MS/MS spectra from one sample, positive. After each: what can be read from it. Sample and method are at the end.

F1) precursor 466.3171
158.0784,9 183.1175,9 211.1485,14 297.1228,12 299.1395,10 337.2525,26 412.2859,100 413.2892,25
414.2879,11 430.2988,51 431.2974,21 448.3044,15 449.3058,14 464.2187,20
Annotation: Peaks explained: 430.2988 C26H40NO4+, 412.2859 C26H38NO3+, 337.2525 C24H33O+. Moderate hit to glycocholic acid, CC(CCC(=O)NCC(=O)O)C1CCC2C3C(O)CC4CC(O)CCC4(C)C3CC(O)C12C; C26H43NO6 as [M+H]+. The formula is firmer than the structure. The isomer glycohyocholic acid (CC(CCC(=O)NCC(=O)O)C1CCC2C3C(O)C(O)C4CC(O)CCC4(C)C3CCC12C) fits about as well. tR 3.9 min.

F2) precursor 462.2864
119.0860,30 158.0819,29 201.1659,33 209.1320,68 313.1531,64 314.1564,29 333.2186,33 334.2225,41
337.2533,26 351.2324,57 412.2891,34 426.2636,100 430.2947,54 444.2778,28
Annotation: Fragment formulas: 426.2636 C26H36NO4+, 351.2324 C24H31O2+, 334.2225 C16H32NO6+, 201.1659 C15H21+, 158.0819 C7H12NO3+, 119.0860 C9H11+. Composition C26H40NO6+; not identified further. Estimated probability 0.98. tR 4.1 min.

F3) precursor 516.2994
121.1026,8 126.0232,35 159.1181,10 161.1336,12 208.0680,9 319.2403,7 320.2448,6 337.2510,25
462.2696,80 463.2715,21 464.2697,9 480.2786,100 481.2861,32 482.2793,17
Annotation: Tentative: taurohyocholic acid (C26H45NO7S, [M+H]+), CC(CCC(=O)NCCS(=O)(=O)O)C1CCC2C3C(O)C(O)C4CC(O)CCC4(C)C3CCC12C, or a close isomer. The spectrum does not separate it from Taurocholic acid (CC(CCC(O)=NCCS(=O)(=O)O)C1CCC2C3C(O)CC4CC(O)CCC4(C)C3CC(O)C12C). tR 3.7 min.

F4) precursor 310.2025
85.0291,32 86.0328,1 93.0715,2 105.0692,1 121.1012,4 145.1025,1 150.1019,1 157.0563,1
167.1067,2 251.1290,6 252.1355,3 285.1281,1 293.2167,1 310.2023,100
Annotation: Composition C17H28NO4+; not identified further. Class: Fatty Acyls. Estimated probability 1.00. tR 3.7 min.

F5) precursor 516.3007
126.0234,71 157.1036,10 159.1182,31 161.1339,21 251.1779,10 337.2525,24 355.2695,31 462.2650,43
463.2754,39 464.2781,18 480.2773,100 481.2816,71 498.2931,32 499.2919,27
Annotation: Fragment formulas: 480.2773 C26H42NO5S+, 126.0234 C2H8NO3S+. [M+H]+ of C26H45NO7S: taurohyocholic acid, CC(CCC(=O)NCCS(=O)(=O)O)C1CCC2C3C(O)C(O)C4CC(O)CCC4(C)C3CCC12C, or an isomer much like it. Class: Steroids and steroid derivatives. Estimated probability 0.90. tR 4.0 min.
Chance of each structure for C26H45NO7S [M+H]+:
taurohyocholic acid, CC(CCC(=O)NCCS(=O)(=O)O)C1CCC2C3C(O)C(O)C4CC(O)CCC4(C)C3CCC12C: 27%
CC(CCC(=O)NCCS(=O)(=O)O)C1CCC2C3CC(O)C4CC(O)CCC4(C)C3CC(O)C12C: 7%
CC(CCC(=O)NCCS(=O)(=O)O)C1CCC2C3(O)CCC4CC(O)CCC4(C)C3CC(O)C12C: 5%
none of these: 61%

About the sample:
Species: Homo sapiens
MS platform: maXis 4G
Preparation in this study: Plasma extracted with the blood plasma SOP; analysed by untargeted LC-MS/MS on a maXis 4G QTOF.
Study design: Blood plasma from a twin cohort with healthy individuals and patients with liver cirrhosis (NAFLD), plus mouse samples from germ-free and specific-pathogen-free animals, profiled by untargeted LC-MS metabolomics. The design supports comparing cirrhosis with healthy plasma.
Clinical group: liver cirrhosis
Material: blood plasma
Dataset: Nobel twin study blood plasma
Keywords: blood, serum, twins, NAFLD, Cirrhosis
